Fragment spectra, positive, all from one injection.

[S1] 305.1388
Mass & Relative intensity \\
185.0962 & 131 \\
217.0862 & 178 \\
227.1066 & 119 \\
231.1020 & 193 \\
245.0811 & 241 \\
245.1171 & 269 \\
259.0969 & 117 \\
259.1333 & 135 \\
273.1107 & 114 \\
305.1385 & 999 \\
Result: Composition C17H21O5+; not identified further. (p = 1.00). RT = 470 s.
Fragment ions: 305.1385 C17H21O5+ precursor; 259.1333 C16H19O3+ loss of CH2O2; 259.0969 C15H15O4+ loss of C2H6O; 245.1171 C15H17O3+ loss of C2H4O2; 245.0811 C14H13O4+ loss of C3H8O; 231.1020 C14H15O3+ loss of C3H6O2; 227.1066 C15H15O2+ loss of C2H6O3; 217.0862 C13H13O3+ loss of C4H8O2; 185.0962 C13H13O+

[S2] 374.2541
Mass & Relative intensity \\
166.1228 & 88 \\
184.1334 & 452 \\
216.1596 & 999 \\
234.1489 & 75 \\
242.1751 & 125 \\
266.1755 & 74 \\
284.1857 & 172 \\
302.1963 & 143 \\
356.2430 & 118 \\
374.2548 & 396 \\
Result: Ion C19H36NO6+, likely [M+H]+ of C19H35NO6; structure open. (p = 0.87). RT = 403 s.
Fragment ions: 374.2548 C19H36NO6+ precursor; 356.2430 C19H34NO5+ loss of H2O; 302.1963 C15H28NO5+ loss of C4H8O; 284.1857 C15H26NO4+ loss of C4H10O2; 242.1751 C13H24NO3+; 216.1596 C11H22NO3+; 184.1334 C10H18NO2+; 166.1228 C10H16NO+

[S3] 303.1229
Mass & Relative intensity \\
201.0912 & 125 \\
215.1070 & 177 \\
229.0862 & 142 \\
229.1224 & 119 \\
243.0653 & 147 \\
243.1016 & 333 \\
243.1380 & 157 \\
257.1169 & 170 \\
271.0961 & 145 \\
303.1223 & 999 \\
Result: Composition C17H19O5+; not identified further. (p = 1.00). RT = 453 s.
Fragment ions: 303.1223 C17H19O5+ precursor; 271.0961 C16H15O4+ loss of CH4O; 257.1169 C16H17O3+ loss of CH2O2; 243.1016 C15H15O3+ loss of C2H4O2; 243.0653 C14H11O4+ loss of C3H8O; 229.1224 C15H17O2+ loss of C2H2O3; 229.0862 C14H13O3+ loss of C3H6O2; 215.1070 C14H15O2+ loss of C3H4O3; 201.0912 C13H13O2+

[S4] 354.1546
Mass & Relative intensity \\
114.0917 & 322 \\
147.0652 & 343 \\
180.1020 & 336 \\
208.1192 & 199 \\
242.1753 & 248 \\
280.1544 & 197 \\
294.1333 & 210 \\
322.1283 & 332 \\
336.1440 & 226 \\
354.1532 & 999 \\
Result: Ion C17H24NO7+, likely [M+H]+ of C17H23NO7; structure open. (p = 0.82). RT = 410 s.
Fragment ions: 354.1532 C17H24NO7+ precursor; 336.1440 C17H22NO6+ loss of H2O; 322.1283 C16H20NO6+ loss of CH4O; 294.1333 C15H20NO5+ loss of C2H4O2; 280.1544 C15H22NO4+ loss of C2H2O3; 208.1192 C8H18NO5+; 180.1020 C10H14NO2+; 147.0652 C6H11O4+; 114.0917 C6H12NO+

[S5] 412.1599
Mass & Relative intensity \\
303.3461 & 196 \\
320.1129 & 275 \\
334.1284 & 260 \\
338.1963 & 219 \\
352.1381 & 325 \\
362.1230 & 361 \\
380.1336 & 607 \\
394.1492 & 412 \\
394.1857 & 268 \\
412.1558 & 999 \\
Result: Ion formula probably C19H26NO9+. (p = 0.74). RT = 409 s.
Fragment ions: 394.1492 C19H24NO8+ loss of H2O; 380.1336 C18H22NO8+ loss of CH4O; 362.1230 C18H20NO7+ loss of CH6O2; 334.1284 C17H20NO6+ loss of C2H6O3; 320.1129 C16H18NO6+ loss of C3H8O3

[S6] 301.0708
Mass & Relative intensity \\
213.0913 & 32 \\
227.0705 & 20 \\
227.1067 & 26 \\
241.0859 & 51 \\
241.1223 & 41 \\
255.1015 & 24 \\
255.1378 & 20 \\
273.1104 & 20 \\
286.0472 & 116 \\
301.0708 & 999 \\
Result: Composition C16H13O6+; not identified further. (p = 0.91). RT = 439 s.
Fragment ions: 301.0708 C16H13O6+ precursor; 286.0472 C15H10O6+•; 227.0705 C14H11O3+ loss of C2H2O3; 213.0913 C14H13O2+ loss of C2O4

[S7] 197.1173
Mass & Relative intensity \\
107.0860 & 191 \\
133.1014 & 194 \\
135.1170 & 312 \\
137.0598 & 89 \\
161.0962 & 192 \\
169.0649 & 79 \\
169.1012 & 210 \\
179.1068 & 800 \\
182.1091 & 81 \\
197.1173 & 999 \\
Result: Level 3: C11H16O3 | [M+H]+ | Loliolide or isomer | CC1(C)CC(O)CC2(C)OC(=O)C=C12. RT = 407 s.
Fragment ions: 197.1173 C11H17O3+ precursor; 179.1068 C11H15O2+ loss of H2O; 161.0962 C11H13O+ loss of 2 H2O; 137.0598 C8H9O2+ loss of C3H8O; 135.1170 C10H15+ loss of CH2O3; 133.1014 C10H13+ loss of CH2O2 + H2O; 107.0860 C8H11+ loss of C3H6O3

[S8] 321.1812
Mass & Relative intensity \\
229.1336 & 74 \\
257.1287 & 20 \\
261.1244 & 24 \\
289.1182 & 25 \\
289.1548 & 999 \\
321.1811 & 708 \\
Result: Ion formula probably C17H25N2O4+. (p = 0.74). RT = 403 s.
Fragment ions: 321.1811 C17H25N2O4+ precursor; 289.1548 C16H21N2O3+ loss of CH4O; 229.1336 C14H17N2O+ loss of C3H8O3

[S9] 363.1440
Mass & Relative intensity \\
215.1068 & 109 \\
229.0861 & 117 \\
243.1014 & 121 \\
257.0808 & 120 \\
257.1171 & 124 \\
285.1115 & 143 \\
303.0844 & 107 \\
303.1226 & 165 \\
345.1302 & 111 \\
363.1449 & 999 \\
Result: Ion C19H23O7+, likely [M+H]+ of C19H22O7; structure open. (p = 0.90). RT = 459 s.
Fragment ions: 363.1449 C19H23O7+ precursor; 303.1226 C17H19O5+ loss of C2H4O2; 257.1171 C16H17O3+; 257.0808 C15H13O4+; 243.1014 C15H15O3+; 229.0861 C14H13O3+; 215.1068 C14H15O2+
Possible structures for C19H22O7 [M+H]+ (probability): 0.14 Nagilactone C, CC(C)c1oc(=O)cc2c1C(O)C1OC(=O)C3(C)C(O)C4OC4C2(C)C13; 0.86 none of these

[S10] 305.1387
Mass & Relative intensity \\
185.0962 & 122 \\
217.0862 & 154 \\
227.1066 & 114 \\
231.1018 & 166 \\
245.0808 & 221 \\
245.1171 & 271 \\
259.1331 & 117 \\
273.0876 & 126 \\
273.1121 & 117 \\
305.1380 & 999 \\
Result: Composition C17H21O5+; not identified further. (p = 1.00). RT = 484 s.
Fragment ions: 305.1380 C17H21O5+ precursor; 273.1121 C16H17O4+ loss of CH4O; 259.1331 C16H19O3+ loss of CH2O2; 245.1171 C15H17O3+ loss of C2H4O2; 245.0808 C14H13O4+ loss of C3H8O; 231.1018 C14H15O3+ loss of C3H6O2; 227.1066 C15H15O2+ loss of C2H6O3; 217.0862 C13H13O3+ loss of C4H8O2; 185.0962 C13H13O+

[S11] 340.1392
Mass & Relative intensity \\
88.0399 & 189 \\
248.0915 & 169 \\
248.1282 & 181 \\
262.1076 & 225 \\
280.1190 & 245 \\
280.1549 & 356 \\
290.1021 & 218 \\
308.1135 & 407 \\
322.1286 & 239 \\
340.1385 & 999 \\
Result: Ion C16H22NO7+, likely [M+H]+ of C16H21NO7; structure open. (p = 0.84). RT = 402 s.
Fragment ions: 340.1385 C16H22NO7+ precursor; 322.1286 C16H20NO6+ loss of H2O; 308.1135 C15H18NO6+ loss of CH4O; 290.1021 C15H16NO5+ loss of CH6O2; 280.1190 C14H18NO5+ loss of C2H4O2; 262.1076 C14H16NO4+ loss of C2H6O3; 248.1282 C14H18NO3+ loss of C2H4O4; 248.0915 C13H14NO4+ loss of C3H8O3; 88.0399 C3H6NO2+

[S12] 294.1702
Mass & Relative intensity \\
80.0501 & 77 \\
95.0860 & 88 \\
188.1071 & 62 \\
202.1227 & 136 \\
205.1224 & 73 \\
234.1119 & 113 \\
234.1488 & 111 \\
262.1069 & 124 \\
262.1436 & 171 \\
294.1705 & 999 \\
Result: Composition C16H24NO4+; not identified further. (p = 0.99). RT = 440 s.
Fragment ions: 294.1705 C16H24NO4+ precursor; 262.1436 C15H20NO3+ loss of CH4O; 234.1488 C14H20NO2+ loss of C2H4O2; 205.1224 C13H17O2+ loss of C3H7NO2; 202.1227 C13H16NO+ loss of C3H8O3; 188.1071 C12H14NO+; 95.0860 C7H11+; 80.0501 C5H6N+

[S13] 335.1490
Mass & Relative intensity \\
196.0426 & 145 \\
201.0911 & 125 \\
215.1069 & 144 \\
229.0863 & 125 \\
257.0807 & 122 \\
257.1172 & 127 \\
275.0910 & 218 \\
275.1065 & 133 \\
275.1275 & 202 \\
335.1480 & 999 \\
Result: Composition C18H23O6+; not identified further. (p = 0.99). RT = 486 s.
Fragment ions: 335.1480 C18H23O6+ precursor; 275.1275 C16H19O4+ loss of C2H4O2; 275.0910 C15H15O5+ loss of C3H8O; 257.1172 C16H17O3+ loss of C2H6O3; 257.0807 C15H13O4+ loss of C3H10O2; 229.0863 C14H13O3+; 215.1069 C14H15O2+; 201.0911 C13H13O2+

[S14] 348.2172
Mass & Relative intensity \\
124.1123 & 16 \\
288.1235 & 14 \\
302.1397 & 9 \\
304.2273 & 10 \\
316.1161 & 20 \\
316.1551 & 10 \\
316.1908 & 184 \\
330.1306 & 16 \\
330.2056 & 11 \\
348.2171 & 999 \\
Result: Composition C20H30NO4+; not identified further. (p = 0.99). RT = 403 s.
Fragment ions: 348.2171 C20H30NO4+ precursor; 316.1908 C19H26NO3+ loss of CH4O; 304.2273 C19H30NO2+ loss of CO2; 124.1123 C8H14N+

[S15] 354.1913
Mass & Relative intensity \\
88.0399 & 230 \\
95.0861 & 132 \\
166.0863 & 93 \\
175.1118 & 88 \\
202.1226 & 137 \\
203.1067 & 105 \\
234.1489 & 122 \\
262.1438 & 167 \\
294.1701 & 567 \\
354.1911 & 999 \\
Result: Ion C18H28NO6+, likely [M+H]+ of C18H27NO6; structure open. (p = 0.97). RT = 446 s.
Fragment ions: 354.1911 C18H28NO6+ precursor; 294.1701 C16H24NO4+ loss of C2H4O2; 262.1438 C15H20NO3+ loss of C3H8O3; 234.1489 C14H20NO2+; 203.1067 C13H15O2+; 202.1226 C13H16NO+; 175.1118 C12H15O+; 166.0863 C9H12NO2+; 95.0861 C7H11+; 88.0399 C3H6NO2+
Possible structures for C18H27NO6 [M+H]+ (probability): 0.14 COC(=O)CC1C(C(C)=CC=CC(C)C(=O)OC)CNC1C(=O)OC (in silico); 0.86 none of these

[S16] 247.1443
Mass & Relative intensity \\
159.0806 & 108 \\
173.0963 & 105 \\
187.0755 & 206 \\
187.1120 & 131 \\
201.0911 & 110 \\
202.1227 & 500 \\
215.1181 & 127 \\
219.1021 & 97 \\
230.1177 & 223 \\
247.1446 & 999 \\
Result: Composition C14H19N2O2+; not identified further. (p = 1.00). RT = 408 s.
Fragment ions: 247.1446 C14H19N2O2+ precursor; 230.1177 C14H16NO2+ loss of NH3; 215.1181 C13H15N2O+ loss of CH4O; 202.1227 C13H16NO+ loss of CH3NO; 201.0911 C13H13O2+ loss of CH6N2; 187.1120 C13H15O+ loss of CH4N2O; 187.0755 C12H11O2+ loss of C2H8N2; 173.0963 C12H13O+ loss of C2H6N2O; 159.0806 C11H11O+ loss of C3H8N2O

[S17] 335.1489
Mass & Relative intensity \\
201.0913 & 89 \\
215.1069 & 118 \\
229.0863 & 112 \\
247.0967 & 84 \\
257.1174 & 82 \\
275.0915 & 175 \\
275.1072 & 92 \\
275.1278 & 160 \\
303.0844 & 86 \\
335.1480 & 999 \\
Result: Composition C18H23O6+; not identified further. (p = 0.99). RT = 499 s.
Fragment ions: 335.1480 C18H23O6+ precursor; 275.1278 C16H19O4+ loss of C2H4O2; 275.0915 C15H15O5+ loss of C3H8O; 257.1174 C16H17O3+ loss of C2H6O3; 247.0967 C14H15O4+ loss of C4H8O2; 229.0863 C14H13O3+; 215.1069 C14H15O2+; 201.0913 C13H13O2+

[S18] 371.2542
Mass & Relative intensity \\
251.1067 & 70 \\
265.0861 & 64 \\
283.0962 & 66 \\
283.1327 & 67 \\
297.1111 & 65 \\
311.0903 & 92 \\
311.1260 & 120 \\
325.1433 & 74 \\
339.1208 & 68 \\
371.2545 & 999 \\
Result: No annotation. RT = 465 s

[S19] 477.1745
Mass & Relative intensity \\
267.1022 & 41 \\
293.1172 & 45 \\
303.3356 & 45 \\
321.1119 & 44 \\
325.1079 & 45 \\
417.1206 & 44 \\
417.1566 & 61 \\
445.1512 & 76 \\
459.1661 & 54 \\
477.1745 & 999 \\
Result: Ion formula probably C24H29O10+. (p = 0.81). RT = 498 s.
Fragment ions: 477.1745 C24H29O10+ precursor; 459.1661 C24H27O9+ loss of H2O; 445.1512 C23H25O9+ loss of CH4O; 417.1566 C22H25O8+ loss of C2H4O2; 417.1206 C21H21O9+ loss of C3H8O; 325.1079 C19H17O5+; 293.1172 C19H17O3+; 267.1022 C17H15O3+

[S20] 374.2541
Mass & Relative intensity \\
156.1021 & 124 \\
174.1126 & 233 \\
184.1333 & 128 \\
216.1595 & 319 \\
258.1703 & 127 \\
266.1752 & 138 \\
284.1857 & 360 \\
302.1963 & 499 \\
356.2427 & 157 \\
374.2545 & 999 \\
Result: Ion C19H36NO6+, likely [M+H]+ of C19H35NO6; structure open. (p = 0.74). RT = 415 s.
Fragment ions: 374.2545 C19H36NO6+ precursor; 356.2427 C19H34NO5+ loss of H2O; 302.1963 C15H28NO5+ loss of C4H8O; 284.1857 C15H26NO4+ loss of C4H10O2; 258.1703 C13H24NO4+; 216.1595 C11H22NO3+; 184.1333 C10H18NO2+; 174.1126 C8H16NO3+; 156.1021 C8H14NO2+

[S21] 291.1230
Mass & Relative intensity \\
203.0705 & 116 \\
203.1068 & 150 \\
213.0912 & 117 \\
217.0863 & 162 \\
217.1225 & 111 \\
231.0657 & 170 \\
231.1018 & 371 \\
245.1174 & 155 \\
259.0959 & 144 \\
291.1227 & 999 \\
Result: Composition C16H19O5+; not identified further. (p = 1.00). RT = 466 s.
Fragment ions: 291.1227 C16H19O5+ precursor; 245.1174 C15H17O3+ loss of CH2O2; 231.1018 C14H15O3+ loss of C2H4O2; 231.0657 C13H11O4+ loss of C3H8O; 217.1225 C14H17O2+ loss of C2H2O3; 217.0863 C13H13O3+ loss of C3H6O2; 213.0912 C14H13O2+ loss of C2H6O3; 203.1068 C13H15O2+ loss of C3H4O3; 203.0705 C12H11O3+ loss of C4H8O2

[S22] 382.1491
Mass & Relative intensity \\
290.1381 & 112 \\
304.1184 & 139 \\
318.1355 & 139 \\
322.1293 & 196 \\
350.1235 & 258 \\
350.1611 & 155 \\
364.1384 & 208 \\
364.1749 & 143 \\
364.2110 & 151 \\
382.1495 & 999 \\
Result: C18H24NO8+ fits the precursor and fragments; [M+H]+ of C18H23NO8. Structure not assigned. RT = 400 s.
Fragment ions: 382.1495 C18H24NO8+ precursor; 364.1384 C18H22NO7+ loss of H2O; 350.1235 C17H20NO7+ loss of CH4O; 322.1293 C16H20NO6+ loss of C2H4O2; 318.1355 C17H20NO5+ loss of CH2O2 + H2O; 304.1184 C16H18NO5+ loss of C2H6O3; 290.1381 C16H20NO4+ loss of C2H4O4

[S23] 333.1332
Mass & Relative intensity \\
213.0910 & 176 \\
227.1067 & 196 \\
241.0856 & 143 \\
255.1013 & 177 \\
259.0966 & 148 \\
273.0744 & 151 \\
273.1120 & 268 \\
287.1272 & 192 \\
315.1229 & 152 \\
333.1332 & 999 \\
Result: Composition C18H21O6+; not identified further. (p = 0.99). RT = 437 s.
Fragment ions: 333.1332 C18H21O6+ precursor; 315.1229 C18H19O5+ loss of H2O; 287.1272 C17H19O4+ loss of CH2O2; 273.1120 C16H17O4+ loss of C2H4O2; 259.0966 C15H15O4+ loss of C3H6O2; 255.1013 C16H15O3+ loss of C2H6O3; 241.0856 C15H13O3+ loss of C3H8O3; 227.1067 C15H15O2+; 213.0910 C14H13O2+

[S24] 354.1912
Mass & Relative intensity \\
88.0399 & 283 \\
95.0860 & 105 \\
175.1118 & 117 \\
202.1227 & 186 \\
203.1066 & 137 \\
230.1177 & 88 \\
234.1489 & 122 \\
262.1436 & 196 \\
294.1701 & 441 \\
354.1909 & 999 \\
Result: Ion C18H28NO6+, likely [M+H]+ of C18H27NO6; structure open. (p = 0.95). RT = 458 s.
Fragment ions: 354.1909 C18H28NO6+ precursor; 294.1701 C16H24NO4+ loss of C2H4O2; 262.1436 C15H20NO3+ loss of C3H8O3; 234.1489 C14H20NO2+; 203.1066 C13H15O2+; 202.1227 C13H16NO+; 175.1118 C12H15O+; 95.0860 C7H11+; 88.0399 C3H6NO2+
Possible structures for C18H27NO6 [M+H]+ (probability): 0.14 COC(=O)CC1C(C(C)=CC=CC(C)C(=O)OC)CNC1C(=O)OC (in silico); 0.86 none of these

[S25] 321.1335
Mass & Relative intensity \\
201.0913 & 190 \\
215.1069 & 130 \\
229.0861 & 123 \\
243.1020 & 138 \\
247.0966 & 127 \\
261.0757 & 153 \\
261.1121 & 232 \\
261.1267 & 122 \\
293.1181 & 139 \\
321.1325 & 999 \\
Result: Ion C17H21O6+, likely [M+H]+ of C17H20O6; structure open. (p = 0.71). RT = 477 s.
Fragment ions: 321.1325 C17H21O6+ precursor; 261.1121 C15H17O4+ loss of C2H4O2; 261.0757 C14H13O5+ loss of C3H8O; 247.0966 C14H15O4+ loss of C3H6O2; 243.1020 C15H15O3+ loss of C2H6O3; 229.0861 C14H13O3+ loss of C3H8O3; 215.1069 C14H15O2+; 201.0913 C13H13O2+

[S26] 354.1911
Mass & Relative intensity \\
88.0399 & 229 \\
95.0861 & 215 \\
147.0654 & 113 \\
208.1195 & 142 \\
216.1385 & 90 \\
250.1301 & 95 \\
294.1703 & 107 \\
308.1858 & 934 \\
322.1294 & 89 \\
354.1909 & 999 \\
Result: Ion C18H28NO6+, likely [M+H]+ of C18H27NO6; structure open. (p = 0.88). RT = 421 s.
Fragment ions: 354.1909 C18H28NO6+ precursor; 308.1858 C17H26NO4+ loss of CH2O2; 294.1703 C16H24NO4+ loss of C2H4O2; 216.1385 C14H18NO+; 147.0654 C6H11O4+; 95.0861 C7H11+; 88.0399 C3H6NO2+

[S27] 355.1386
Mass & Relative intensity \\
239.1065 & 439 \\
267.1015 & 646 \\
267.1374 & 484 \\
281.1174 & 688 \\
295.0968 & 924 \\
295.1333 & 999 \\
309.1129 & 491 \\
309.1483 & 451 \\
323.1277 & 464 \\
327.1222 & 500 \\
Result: No confident match or formula. RT = 493 s

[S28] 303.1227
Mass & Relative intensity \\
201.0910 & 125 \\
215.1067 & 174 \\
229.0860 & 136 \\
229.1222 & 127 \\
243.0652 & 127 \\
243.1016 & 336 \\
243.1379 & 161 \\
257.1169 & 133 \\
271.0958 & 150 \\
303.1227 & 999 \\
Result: Composition C17H19O5+; not identified further. May be an in-source fragment. (p = 0.99). RT = 501 s.
Fragment ions: 303.1227 C17H19O5+ precursor; 257.1169 C16H17O3+ loss of CH2O2; 243.1016 C15H15O3+ loss of C2H4O2; 243.0652 C14H11O4+ loss of C3H8O; 229.1222 C15H17O2+ loss of C2H2O3; 229.0860 C14H13O3+ loss of C3H6O2; 215.1067 C14H15O2+ loss of C3H4O3; 201.0910 C13H13O2+

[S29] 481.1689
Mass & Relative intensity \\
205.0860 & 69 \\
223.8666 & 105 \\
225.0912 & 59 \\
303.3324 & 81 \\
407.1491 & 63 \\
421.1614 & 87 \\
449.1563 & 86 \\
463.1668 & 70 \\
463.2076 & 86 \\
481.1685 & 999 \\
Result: Unknown. RT = 456 s

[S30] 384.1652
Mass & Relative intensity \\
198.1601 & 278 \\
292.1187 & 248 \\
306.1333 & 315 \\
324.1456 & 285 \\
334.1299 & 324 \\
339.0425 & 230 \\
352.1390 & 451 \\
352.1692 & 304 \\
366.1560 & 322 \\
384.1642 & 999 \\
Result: Ion formula probably C18H26NO8+. (p = 0.81). RT = 418 s.
Fragment ions: 384.1642 C18H26NO8+ precursor; 366.1560 C18H24NO7+ loss of H2O; 352.1390 C17H22NO7+ loss of CH4O; 334.1299 C17H20NO6+ loss of CH6O2; 324.1456 C16H22NO6+ loss of C2H4O2; 306.1333 C16H20NO5+ loss of C2H6O3; 292.1187 C15H18NO5+ loss of C3H8O3

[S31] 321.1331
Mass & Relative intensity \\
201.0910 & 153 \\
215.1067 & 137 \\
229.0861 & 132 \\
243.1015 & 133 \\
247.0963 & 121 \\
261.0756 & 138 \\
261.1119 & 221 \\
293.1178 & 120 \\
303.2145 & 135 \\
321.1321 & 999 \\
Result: Composition C17H21O6+; not identified further. (p = 1.00). RT = 502 s.
Fragment ions: 321.1321 C17H21O6+ precursor; 261.1119 C15H17O4+ loss of C2H4O2; 261.0756 C14H13O5+ loss of C3H8O; 247.0963 C14H15O4+ loss of C3H6O2; 243.1015 C15H15O3+ loss of C2H6O3; 229.0861 C14H13O3+ loss of C3H8O3; 215.1067 C14H15O2+; 201.0910 C13H13O2+

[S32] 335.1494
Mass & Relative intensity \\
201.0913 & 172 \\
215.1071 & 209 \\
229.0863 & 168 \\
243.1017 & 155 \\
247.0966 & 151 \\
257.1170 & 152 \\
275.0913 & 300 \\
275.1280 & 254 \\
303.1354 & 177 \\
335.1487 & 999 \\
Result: Composition C18H23O6+; not identified further. (p = 0.99). RT = 471 s.
Fragment ions: 335.1487 C18H23O6+ precursor; 275.1280 C16H19O4+ loss of C2H4O2; 275.0913 C15H15O5+ loss of C3H8O; 257.1170 C16H17O3+ loss of C2H6O3; 247.0966 C14H15O4+ loss of C4H8O2; 243.1017 C15H15O3+ loss of C3H8O3; 229.0863 C14H13O3+; 215.1071 C14H15O2+; 201.0913 C13H13O2+

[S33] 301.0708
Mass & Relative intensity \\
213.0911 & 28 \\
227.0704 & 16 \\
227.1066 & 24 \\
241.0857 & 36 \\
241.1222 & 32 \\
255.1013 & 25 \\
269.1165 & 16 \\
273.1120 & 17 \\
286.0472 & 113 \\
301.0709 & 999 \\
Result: Composition C16H13O6+; not identified further. (p = 0.91). RT = 433 s.
Fragment ions: 301.0709 C16H13O6+ precursor; 286.0472 C15H10O6+•; 227.0704 C14H11O3+ loss of C2H2O3; 213.0911 C14H13O2+ loss of C2O4

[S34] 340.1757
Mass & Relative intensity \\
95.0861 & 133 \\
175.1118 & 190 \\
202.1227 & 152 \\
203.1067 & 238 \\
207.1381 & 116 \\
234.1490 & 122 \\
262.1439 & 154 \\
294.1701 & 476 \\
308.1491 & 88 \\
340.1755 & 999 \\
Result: Ion C17H26NO6+, likely [M+H]+ of C17H25NO6; structure open. (p = 0.98). RT = 416 s.
Fragment ions: 340.1755 C17H26NO6+ precursor; 308.1491 C16H22NO5+ loss of CH4O; 294.1701 C16H24NO4+ loss of CH2O2; 262.1439 C15H20NO3+ loss of C2H6O3; 234.1490 C14H20NO2+; 207.1381 C13H19O2+; 203.1067 C13H15O2+; 202.1227 C13H16NO+; 175.1118 C12H15O+; 95.0861 C7H11+

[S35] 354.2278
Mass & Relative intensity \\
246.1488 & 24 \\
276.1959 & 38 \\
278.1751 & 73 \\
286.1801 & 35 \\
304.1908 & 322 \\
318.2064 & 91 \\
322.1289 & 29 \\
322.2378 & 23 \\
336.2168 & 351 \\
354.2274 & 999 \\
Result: Ion C19H32NO5+, likely [M+H]+ of C19H31NO5; structure open. (p = 0.96). RT = 439 s.
Fragment ions: 354.2274 C19H32NO5+ precursor; 336.2168 C19H30NO4+ loss of H2O; 318.2064 C19H28NO3+ loss of 2 H2O; 304.1908 C18H26NO3+ loss of CH6O2; 286.1801 C18H24NO2+ loss of CH8O3; 278.1751 C16H24NO3+ loss of C3H8O2; 276.1959 C17H26NO2+ loss of C2H6O3

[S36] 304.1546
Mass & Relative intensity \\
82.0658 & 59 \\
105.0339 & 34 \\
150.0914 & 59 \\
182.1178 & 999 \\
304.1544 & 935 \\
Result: Putatively Cocaine (C17H21NO4, [M+H]+): COC(=O)C1C(OC(=O)c2ccccc2)CC2CCC1N2C. RT = 416 s.
Fragment ions: 304.1544 C17H22NO4+ precursor; 182.1178 C10H16NO2+ (piece *C1CC2CCC(C1C(=O)OC)N2C); 150.0914 C9H12NO+; 105.0339 C7H5O+ benzoyl; 82.0658 C5H8N+

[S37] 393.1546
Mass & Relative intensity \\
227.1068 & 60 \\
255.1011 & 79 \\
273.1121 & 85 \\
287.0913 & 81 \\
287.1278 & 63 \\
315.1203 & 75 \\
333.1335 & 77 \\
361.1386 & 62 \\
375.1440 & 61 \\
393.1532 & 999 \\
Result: Ion C20H25O8+, likely [M+H]+ of C20H24O8; structure open. (p = 0.83). RT = 484 s.
Fragment ions: 393.1532 C20H25O8+ precursor; 375.1440 C20H23O7+ loss of H2O; 333.1335 C18H21O6+ loss of C2H4O2; 287.1278 C17H19O4+; 287.0913 C16H15O5+; 273.1121 C16H17O4+; 255.1011 C16H15O3+; 227.1068 C15H15O2+

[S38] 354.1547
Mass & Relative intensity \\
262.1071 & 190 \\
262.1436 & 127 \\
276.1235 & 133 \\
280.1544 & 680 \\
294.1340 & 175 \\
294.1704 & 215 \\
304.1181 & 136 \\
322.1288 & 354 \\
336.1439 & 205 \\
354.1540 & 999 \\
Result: Composition C17H24NO7+; not identified further. (p = 0.99). RT = 398 s.
Fragment ions: 354.1540 C17H24NO7+ precursor; 336.1439 C17H22NO6+ loss of H2O; 322.1288 C16H20NO6+ loss of CH4O; 304.1181 C16H18NO5+ loss of CH6O2; 294.1340 C15H20NO5+ loss of C2H4O2; 280.1544 C15H22NO4+ loss of C2H2O3; 276.1235 C15H18NO4+ loss of C2H6O3; 262.1436 C15H20NO3+ loss of C2H4O4; 262.1071 C14H16NO4+ loss of C3H8O3

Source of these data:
Listed for the study as a whole: Synechococcus, environmental samples
MS platform: Orbitrap QExactive HF
Preparation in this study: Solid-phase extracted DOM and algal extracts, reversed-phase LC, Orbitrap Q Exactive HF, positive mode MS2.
Material: mixture of algal extract and marine DOM
Study: DOM Interlab-LCMS 2021 - lab15
Repository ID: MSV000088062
